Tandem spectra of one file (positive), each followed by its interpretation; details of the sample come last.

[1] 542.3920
103.0391=999 <C4H7O3+>, 89.0599=569 <C4H9O2+>, 85.1014=303 <C6H13+>, 71.0859=291 <C5H11+>, 57.0704=271 <C4H9+>, 253.1338=249, 87.0443=200 <C4H7O2+>, 103.0756=196 <C5H11O2+>, 133.0864=183 <C6H13O3+>, 59.0496=129 <C3H7O+>
Ion C26H56NO10+, likely [M+NH4]+ of C26H52O10; structure open. Estimated probability 0.96. RT 324 s.
Possible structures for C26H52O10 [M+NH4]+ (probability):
  CCCCCCCCCCOCCOCCOCCOCCOCCOCCOCCOCC(=O)O (0.50)
  CCCCCCOCCOCCOCCOCCOCCOCCOCCOCC(=O)OC(C)(C)C (0.18)
  something else (0.32)

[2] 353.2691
261.2216=999 <C18H29O+ loss of C3H8O3>, 81.0701=795 <C6H9+>, 95.0857=706 <C7H11+>, 67.0547=469 <C5H7+>, 243.2110=430 <C18H27+ loss of C3H10O4>, 121.1015=422 <C9H13+>, 93.0700=394 <C7H9+>, 149.1328=356 <C11H17+>, 135.1173=328 <C10H15+>, 109.1014=320 <C8H13+>
[M+H]+ of MG 18:3, C21H36O4. Estimated probability 0.93. RT 299 s.

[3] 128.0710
82.0654=999 <C5H8N+ loss of CH2O2>, 128.0711=937 <C6H10NO2+ precursor>, 83.0859=173, 84.0811=164 <C5H10N+ loss of CO2>, 100.0760=152 <C5H10NO+ loss of CO>, 55.0549=139 <C4H7+ loss of C2H3NO2>, 110.0606=112 <C6H8NO+ loss of H2O>, 100.0247=96, 84.0447=77 <C4H6NO+ loss of C2H4O>, 101.1077=72
Composition C6H10NO2+; not identified further. Estimated probability 1.00. RT 313 s.

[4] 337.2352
337.2352=999 <C18H34NaO4+ precursor>, 319.2246=21 <C18H32NaO3+ loss of H2O>, 81.0701=6 <C6H9+>
Ion C18H34NaO4+, likely [M+Na]+ of C18H34O4; structure open. Another ion of the same compound would help confirm this. Estimated probability 0.91. RT 292 s.

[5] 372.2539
372.2537=999 <C23H34NO3+ precursor>, 123.0444=908 <C7H7O2+>, 163.0756=312 <C10H11O2+>, 149.0602=268 <C9H9O2+>, 90.9769=262, 137.0239=250 <C7H5O3+>, 131.0496=220 <C9H7O+>, 328.1913=212 <C20H26NO3+ loss of C3H8>, 107.0494=206 <C7H7O+>, 95.0857=181 <C7H11+>
Ion C23H34NO3+, likely [M+H]+ of C23H33NO3; structure open. Estimated probability 0.94. RT 311 s.
Possible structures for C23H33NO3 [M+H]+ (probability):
  CC(C)CNC(=O)C=CC=CCCCCCCC=Cc1ccc(O)c(O)c1 (in silico) (0.18)
  CC(C)CNC(=O)C=CCCCCCCCC=Cc1ccc2c(c1)OCO2 (0.03)
  something else (0.79)

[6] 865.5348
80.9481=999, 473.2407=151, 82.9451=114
No annotation. RT 294 s.

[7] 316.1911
86.0966=999 <C5H12N+>, 135.0445=989 <C8H7O2+ loss of C11H19NO>, 316.1911=633 <C19H26NO3+ precursor>, 112.0759=198 <C6H10NO+>, 69.0703=156 <C5H9+>, 95.0856=131 <C7H11+>, 194.1547=128 <C12H20NO+ loss of C7H6O2>, 213.0915=126 <C14H13O2+ loss of C5H13NO>, 81.0701=105 <C6H9+>, 231.1019=97 <C14H15O3+ loss of C5H11N>
Composition C19H26NO3+; not identified further. Estimated probability 1.00. RT 306 s.

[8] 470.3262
85.0286=999 <C4H5O2+>, 470.3276=254 <C29H44NO4+ precursor>, 67.0547=152 <C5H7+>, 91.0544=132 <C7H7+>, 93.0701=126 <C7H9+>, 81.0702=126 <C6H9+>, 79.0545=114 <C6H7+>, 143.0861=73 <C11H11+>, 117.0702=69 <C9H9+>, 105.0700=67 <C8H9+>
Composition C29H44NO4+; not identified further. Class: Fatty Acyls. Estimated probability 0.99. RT 309 s.

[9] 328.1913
131.0496=999 <C9H7O+ loss of C11H19NO2>, 161.0599=771 <C10H9O2+ loss of C10H17NO>, 328.1910=418 <C20H26NO3+ precursor>, 167.1309=172, 132.0531=120, 135.0448=105 <C8H7O2+ loss of C12H19NO>, 295.2276=100, 293.2116=95, 57.0705=90 <C4H9+>, 229.1227=81 <C15H17O2+ loss of C5H9NO>
Composition C20H26NO3+; not identified further. Estimated probability 1.00. RT 313 s.

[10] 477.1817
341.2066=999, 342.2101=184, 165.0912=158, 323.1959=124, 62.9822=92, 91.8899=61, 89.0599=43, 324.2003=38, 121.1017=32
Unassigned. RT 324 s.

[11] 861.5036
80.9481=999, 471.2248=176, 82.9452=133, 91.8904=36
Unassigned. RT 278 s.

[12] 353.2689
71.0859=999 <C5H11+>, 81.0701=648 <C6H9+>, 353.2692=628 <C21H37O4+ precursor>, 95.0856=590 <C7H11+>, 99.0806=577 <C6H11O+>, 261.2213=468 <C18H29O+ loss of C3H8O3>, 67.0546=419 <C5H7+>, 147.1172=389 <C11H15+>, 89.0599=351, 107.0857=336 <C8H11+>
Composition C21H37O4+; not identified further. Estimated probability 1.00. RT 324 s.

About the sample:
Organism or sample type: Homo sapiens
Instrument: Q Exactive
Preparation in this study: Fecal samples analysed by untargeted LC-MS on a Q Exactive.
Sample metadata: material: feces; clinical group: inflammatory bowel disease
Study: IBD Stool Samples Metabolomics
